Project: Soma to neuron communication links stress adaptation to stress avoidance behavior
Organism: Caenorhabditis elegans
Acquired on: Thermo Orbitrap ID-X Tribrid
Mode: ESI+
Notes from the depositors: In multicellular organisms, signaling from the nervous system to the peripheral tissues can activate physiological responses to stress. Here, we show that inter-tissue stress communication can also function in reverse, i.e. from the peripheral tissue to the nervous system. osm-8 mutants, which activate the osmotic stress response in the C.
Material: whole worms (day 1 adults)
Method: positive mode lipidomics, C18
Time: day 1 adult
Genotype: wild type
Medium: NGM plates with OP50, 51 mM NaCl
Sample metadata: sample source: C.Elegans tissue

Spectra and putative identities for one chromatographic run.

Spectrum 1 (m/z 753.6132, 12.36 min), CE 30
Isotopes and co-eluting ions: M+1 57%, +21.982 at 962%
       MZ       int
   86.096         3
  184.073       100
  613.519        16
Not annotated.

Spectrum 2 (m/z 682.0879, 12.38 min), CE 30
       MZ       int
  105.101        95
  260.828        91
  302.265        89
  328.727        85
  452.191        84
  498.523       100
Unassigned.

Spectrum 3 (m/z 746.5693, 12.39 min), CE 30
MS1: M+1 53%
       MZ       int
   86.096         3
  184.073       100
C41H81NO8P+; most likely C41H80NO8P as [M+H]+. No structure assigned. Estimated probability 0.98.
Peaks: 184.073 = C5H15NO4P+

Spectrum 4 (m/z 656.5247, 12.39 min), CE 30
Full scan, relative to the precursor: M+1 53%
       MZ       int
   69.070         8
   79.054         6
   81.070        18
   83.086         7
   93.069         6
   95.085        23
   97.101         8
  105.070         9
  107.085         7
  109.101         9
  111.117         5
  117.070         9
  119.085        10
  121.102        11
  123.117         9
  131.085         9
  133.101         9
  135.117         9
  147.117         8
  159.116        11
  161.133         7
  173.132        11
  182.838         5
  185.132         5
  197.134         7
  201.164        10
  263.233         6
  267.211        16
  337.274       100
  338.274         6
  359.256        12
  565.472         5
C41H70NO5+; most likely C41H66O5 as [M+NH4]+. No structure assigned. Estimated probability 0.92.
Peaks: 359.256 = C23H35O3+ | 337.274 = C21H37O3+ | 267.211 = C20H27+ | 185.132 = C14H17+ | 173.132 = C13H17+ | 159.116 = C12H15+ | 147.117 = C11H15+ | 135.117 = C10H15+ | 133.101 = C10H13+ | 131.085 = C10H11+ | 123.117 = C9H15+ | 121.102 = C9H13+ | 119.085 = C9H11+ | 117.070 = C9H9+ | 111.117 = C8H15+ | 109.101 = C8H13+ | 107.085 = C8H11+ | 105.070 = C8H9+ | 97.101 = C7H13+ | 95.085 = C7H11+ | 93.069 = C7H9+ | 83.086 = C6H11+ | 81.070 = C6H9+ | 79.054 = C6H7+ | 69.070 = C5H9+

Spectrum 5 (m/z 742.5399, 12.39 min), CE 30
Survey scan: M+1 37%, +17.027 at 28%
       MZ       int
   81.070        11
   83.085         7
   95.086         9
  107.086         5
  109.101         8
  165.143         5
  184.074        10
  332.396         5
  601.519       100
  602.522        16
Ion formula C41H77NO8P+; adduct and structure open. Class: Glycerophospholipids. Estimated probability 1.00.
Peaks: 601.519 = C39H69O4+ | 184.074 = C5H15NO4P+ | 109.101 = C8H13+ | 107.086 = C8H11+ | 95.086 = C7H11+ | 83.085 = C6H11+ | 81.070 = C6H9+

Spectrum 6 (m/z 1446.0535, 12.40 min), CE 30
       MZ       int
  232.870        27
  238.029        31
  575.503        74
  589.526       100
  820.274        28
No annotation.

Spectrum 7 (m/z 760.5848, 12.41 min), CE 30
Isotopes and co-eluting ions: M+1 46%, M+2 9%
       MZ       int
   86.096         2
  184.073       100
C42H83NO8P+; most likely C42H82NO8P as [M+H]+. No structure assigned. Estimated probability 0.94.
Peaks: 184.073 = C5H15NO4P+

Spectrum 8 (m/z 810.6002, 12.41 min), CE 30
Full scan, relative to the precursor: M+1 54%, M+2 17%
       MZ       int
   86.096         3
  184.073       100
[M+H]+ of PC 38:4, C46H84NO8P (rule-based lipid annotation).
Peaks: 184.073 = C5H15NO4P+

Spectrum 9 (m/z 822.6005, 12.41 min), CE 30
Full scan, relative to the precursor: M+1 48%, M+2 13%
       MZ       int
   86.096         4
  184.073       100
Tentative composition C47H85NO8P+.
Peaks: 184.073 = C5H15NO4P+

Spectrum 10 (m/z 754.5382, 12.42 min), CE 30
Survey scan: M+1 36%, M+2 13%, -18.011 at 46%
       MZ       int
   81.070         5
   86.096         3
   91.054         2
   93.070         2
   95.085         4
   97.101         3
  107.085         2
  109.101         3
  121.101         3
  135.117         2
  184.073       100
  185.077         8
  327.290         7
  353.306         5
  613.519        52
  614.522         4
Ion formula C42H77NO8P+; adduct and structure open. Estimated probability 1.00.
Peaks: 613.519 = C40H69O4+ | 184.073 = C5H15NO4P+ | 95.085 = C7H11+ | 81.070 = C6H9+

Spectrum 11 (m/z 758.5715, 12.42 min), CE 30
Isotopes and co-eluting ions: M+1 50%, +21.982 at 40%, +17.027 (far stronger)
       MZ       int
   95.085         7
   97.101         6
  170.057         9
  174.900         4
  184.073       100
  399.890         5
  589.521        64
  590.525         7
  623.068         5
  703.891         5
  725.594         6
[M+H]+ of PC 34:2, C42H80NO8P (rule-based lipid annotation).
Peaks: 589.521 = C41H67NO+• | 184.073 = C5H15NO4P+ | 170.057 = C4H13NO4P+ | 97.101 = C7H13+ | 95.085 = C7H11+

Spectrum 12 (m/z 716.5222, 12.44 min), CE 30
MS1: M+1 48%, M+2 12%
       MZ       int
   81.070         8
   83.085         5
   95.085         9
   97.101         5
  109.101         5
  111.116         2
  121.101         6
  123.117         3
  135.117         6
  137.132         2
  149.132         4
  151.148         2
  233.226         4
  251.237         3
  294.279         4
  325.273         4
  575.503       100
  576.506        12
Lipid: PE 34:2 (C39H74NO8P, [M+H]+). Only the total of carbons and double bonds is known.
Peaks: 575.503 = C37H67O4+ | 325.273 = C20H37O3+ | 135.117 = C10H15+ | 121.101 = C9H13+ | 109.101 = C8H13+ | 97.101 = C7H13+ | 95.085 = C7H11+ | 83.085 = C6H11+ | 81.070 = C6H9+

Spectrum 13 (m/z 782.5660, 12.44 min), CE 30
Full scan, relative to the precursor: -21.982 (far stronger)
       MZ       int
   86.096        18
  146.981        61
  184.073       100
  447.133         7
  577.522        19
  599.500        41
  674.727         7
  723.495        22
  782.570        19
[M+Na]+ of C42H82NO8P. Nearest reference: PC 34:1; the fit is partial. Sum composition; the individual chains are not resolved.
Peaks: 782.570 = precursor | 599.500 = C37H68NaO4+ | 146.981 = C2H5NaO4P+ | 86.096 = C5H12N+

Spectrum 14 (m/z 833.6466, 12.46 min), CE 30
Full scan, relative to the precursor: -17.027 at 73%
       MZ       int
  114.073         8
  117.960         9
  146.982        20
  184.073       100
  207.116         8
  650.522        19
No annotation.

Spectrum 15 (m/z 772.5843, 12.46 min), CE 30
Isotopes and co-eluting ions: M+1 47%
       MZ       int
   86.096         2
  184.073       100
C43H83NO8P+; most likely C43H82NO8P as [M+H]+. No structure assigned. Estimated probability 0.99.
Peaks: 184.073 = C5H15NO4P+

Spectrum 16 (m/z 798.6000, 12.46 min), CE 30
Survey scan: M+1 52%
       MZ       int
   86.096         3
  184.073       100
Tentative composition C45H85NO8P+.
Peaks: 184.073 = C5H15NO4P+

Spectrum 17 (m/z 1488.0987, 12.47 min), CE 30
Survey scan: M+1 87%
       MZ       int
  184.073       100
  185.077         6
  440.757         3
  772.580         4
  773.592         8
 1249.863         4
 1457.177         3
No confident match or formula.

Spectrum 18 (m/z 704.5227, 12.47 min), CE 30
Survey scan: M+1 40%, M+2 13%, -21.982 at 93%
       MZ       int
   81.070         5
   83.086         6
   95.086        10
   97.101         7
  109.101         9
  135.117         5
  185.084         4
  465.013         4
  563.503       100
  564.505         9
Level 3: PE 33:1 | C38H74NO8P | [M+H]+.
Peaks: 563.503 = C36H67O4+ | 135.117 = C10H15+ | 109.101 = C8H13+ | 97.101 = C7H13+ | 95.086 = C7H11+ | 83.086 = C6H11+ | 81.070 = C6H9+
